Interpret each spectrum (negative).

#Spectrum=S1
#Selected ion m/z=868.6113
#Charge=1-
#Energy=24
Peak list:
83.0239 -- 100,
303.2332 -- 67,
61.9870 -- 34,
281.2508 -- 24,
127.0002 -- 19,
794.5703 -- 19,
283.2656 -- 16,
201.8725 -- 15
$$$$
Fragments are those of a phosphatidylcholine. Mass fits PC 18:0_20:4, C46H84NO8P, as [M+CH3COO]-. RT = 13.8 min.
Peak formulas, by exact mass: 283.2656: C18H35O2-; 303.2332: C20H31O2-; 794.5703: C45H81NO8P- loss of C3H6O2

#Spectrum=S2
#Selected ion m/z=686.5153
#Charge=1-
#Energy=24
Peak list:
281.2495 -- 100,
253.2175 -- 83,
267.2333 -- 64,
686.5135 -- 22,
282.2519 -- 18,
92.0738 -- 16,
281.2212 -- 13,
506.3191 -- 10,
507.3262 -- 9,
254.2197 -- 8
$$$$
Likely formula C38H74NO7P ([M-H]-, ion C38H73NO7P-). Class: Glycerophospholipids. (p = 0.95). RT = 14.0 min.
Peak formulas, by exact mass: 253.2175: C16H29O2-; 267.2333: C17H31O2-; 281.2495: C18H33O2-; 686.5135: C38H73NO7P- (precursor)

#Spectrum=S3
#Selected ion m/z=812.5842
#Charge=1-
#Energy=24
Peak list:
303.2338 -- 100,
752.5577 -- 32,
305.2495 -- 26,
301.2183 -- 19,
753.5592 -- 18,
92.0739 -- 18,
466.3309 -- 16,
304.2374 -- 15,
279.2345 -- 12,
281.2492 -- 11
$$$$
Likely formula C44H82NO7P ([M+HCOO]-, ion C45H83NO9P-). Class: Glycerophospholipids. (p = 0.91). RT = 13.7 min.
Peak formulas, by exact mass: 279.2345: C18H31O2-; 281.2492: C18H33O2-; 301.2183: C20H29O2-; 303.2338: C20H31O2-; 305.2495: C20H33O2-; 466.3309: C23H49NO6P-

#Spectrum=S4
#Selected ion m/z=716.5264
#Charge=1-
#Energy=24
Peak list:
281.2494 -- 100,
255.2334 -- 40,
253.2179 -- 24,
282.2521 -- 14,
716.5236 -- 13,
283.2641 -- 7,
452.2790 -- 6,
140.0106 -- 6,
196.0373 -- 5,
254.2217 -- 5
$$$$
[M-H]- of PE 16:0_18:1, C39H76NO8P (rule-based lipid annotation). Double-bond positions are not determined. RT = 13.8 min.
Peak formulas, by exact mass: 253.2179: C16H29O2-; 255.2334: C16H31O2-; 281.2494: C18H33O2-; 283.2641: C18H35O2-; 452.2790: C21H43NO7P-; 716.5236: C39H75NO8P- (precursor)

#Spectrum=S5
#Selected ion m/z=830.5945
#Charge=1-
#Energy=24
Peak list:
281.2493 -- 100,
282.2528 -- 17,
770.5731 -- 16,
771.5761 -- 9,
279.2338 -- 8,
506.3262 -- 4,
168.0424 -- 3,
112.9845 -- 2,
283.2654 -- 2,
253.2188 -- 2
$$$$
Head-group and chain ions give phosphatidylcholine: PC 18:1_18:1, C44H84NO8P, [M+HCOO]-. RT = 13.9 min.
Peak formulas, by exact mass: 279.2338: C18H31O2-; 281.2493: C18H33O2-; 770.5731: C43H81NO8P- loss of C2H4O2

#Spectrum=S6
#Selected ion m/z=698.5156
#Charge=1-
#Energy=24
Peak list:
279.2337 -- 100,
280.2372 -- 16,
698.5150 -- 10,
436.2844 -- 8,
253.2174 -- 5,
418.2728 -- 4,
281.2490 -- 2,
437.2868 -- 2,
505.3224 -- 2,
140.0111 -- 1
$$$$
Likely formula C39H74NO7P ([M-H]-, ion C39H73NO7P-). (p = 0.97). RT = 13.8 min.
Peak formulas, by exact mass: 253.2174: C16H29O2-; 279.2337: C18H31O2-; 436.2844: C21H43NO6P-; 698.5150: C39H73NO7P- (precursor)

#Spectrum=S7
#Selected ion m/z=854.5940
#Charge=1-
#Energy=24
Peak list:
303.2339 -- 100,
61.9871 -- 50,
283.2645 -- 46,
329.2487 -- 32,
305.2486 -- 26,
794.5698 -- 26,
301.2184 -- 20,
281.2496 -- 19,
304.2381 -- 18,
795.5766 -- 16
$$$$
Level 3: PC 38:4 | C46H84NO8P | [M+HCOO]-. Sum composition; the individual chains are not resolved. RT = 13.7 min.
Peak formulas, by exact mass: 281.2496: C18H33O2-; 283.2645: C18H35O2-; 301.2184: C20H29O2-; 303.2339: C20H31O2-; 305.2486: C20H33O2-; 329.2487: C22H33O2-; 794.5698: C45H81NO8P- loss of C2H4O2

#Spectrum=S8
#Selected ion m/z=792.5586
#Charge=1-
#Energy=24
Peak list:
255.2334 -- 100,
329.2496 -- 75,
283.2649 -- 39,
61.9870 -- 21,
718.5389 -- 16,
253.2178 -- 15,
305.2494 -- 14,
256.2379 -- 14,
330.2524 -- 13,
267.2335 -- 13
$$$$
[M-H]- of PE 18:0_22:5, C45H80NO8P (rule-based lipid annotation). Double-bond positions are not determined. RT = 13.9 min.
Peak formulas, by exact mass: 253.2178: C16H29O2-; 255.2334: C16H31O2-; 267.2335: C17H31O2-; 283.2649: C18H35O2-; 305.2494: C20H33O2-; 329.2496: C22H33O2-

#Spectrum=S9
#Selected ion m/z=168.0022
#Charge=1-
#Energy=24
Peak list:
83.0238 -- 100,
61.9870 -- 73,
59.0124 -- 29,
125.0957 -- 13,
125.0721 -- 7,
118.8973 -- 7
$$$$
Unknown. RT = 14.0 min

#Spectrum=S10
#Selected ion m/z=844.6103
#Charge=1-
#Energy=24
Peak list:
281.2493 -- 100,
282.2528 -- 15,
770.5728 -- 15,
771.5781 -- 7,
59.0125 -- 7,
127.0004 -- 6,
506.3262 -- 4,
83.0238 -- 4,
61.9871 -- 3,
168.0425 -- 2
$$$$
phosphatidylcholine; PC 18:1_18:1; C44H84NO8P; [M+CH3COO]-. Chain lengths come from the fragments; sn-positions and double-bond positions are open. RT = 13.7 min.
Peak formulas, by exact mass: 281.2493: C18H33O2-; 506.3262: C25H49NO7P-; 770.5728: C43H81NO8P- loss of C3H6O2

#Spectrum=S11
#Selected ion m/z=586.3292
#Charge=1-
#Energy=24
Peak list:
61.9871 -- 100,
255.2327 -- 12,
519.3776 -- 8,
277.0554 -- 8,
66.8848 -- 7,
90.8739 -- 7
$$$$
No confident match or formula. RT = 13.7 min

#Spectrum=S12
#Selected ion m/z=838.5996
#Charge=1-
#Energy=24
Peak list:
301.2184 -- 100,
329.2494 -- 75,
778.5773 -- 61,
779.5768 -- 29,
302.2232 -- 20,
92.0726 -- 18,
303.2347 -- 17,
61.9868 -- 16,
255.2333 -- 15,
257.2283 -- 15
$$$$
Ion formula C47H85NO9P-; adduct and structure open. Class: Glycerophospholipids. (p = 0.99). RT = 13.8 min.
Peak formulas, by exact mass: 92.0726: C3H10NO2-; 255.2333: C16H31O2-; 257.2283: C19H29-; 301.2184: C20H29O2-; 329.2494: C22H33O2-; 778.5773: C45H81NO7P- loss of C2H4O2

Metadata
Species: Homo sapiens
Instrument: Thermo Q Exactive Orbitrap
Study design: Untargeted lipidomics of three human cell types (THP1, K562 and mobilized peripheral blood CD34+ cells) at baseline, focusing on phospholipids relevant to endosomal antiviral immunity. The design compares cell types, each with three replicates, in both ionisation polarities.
Run details: strain: THP1; material: cultured cells; genotype: IFITM3 overexpression; chromatography: Reversed phase; ACQUITY UPLC HSS T3 (150 x 2.1mm,1.8um); group: THP1 Oe-IFITM3
Title: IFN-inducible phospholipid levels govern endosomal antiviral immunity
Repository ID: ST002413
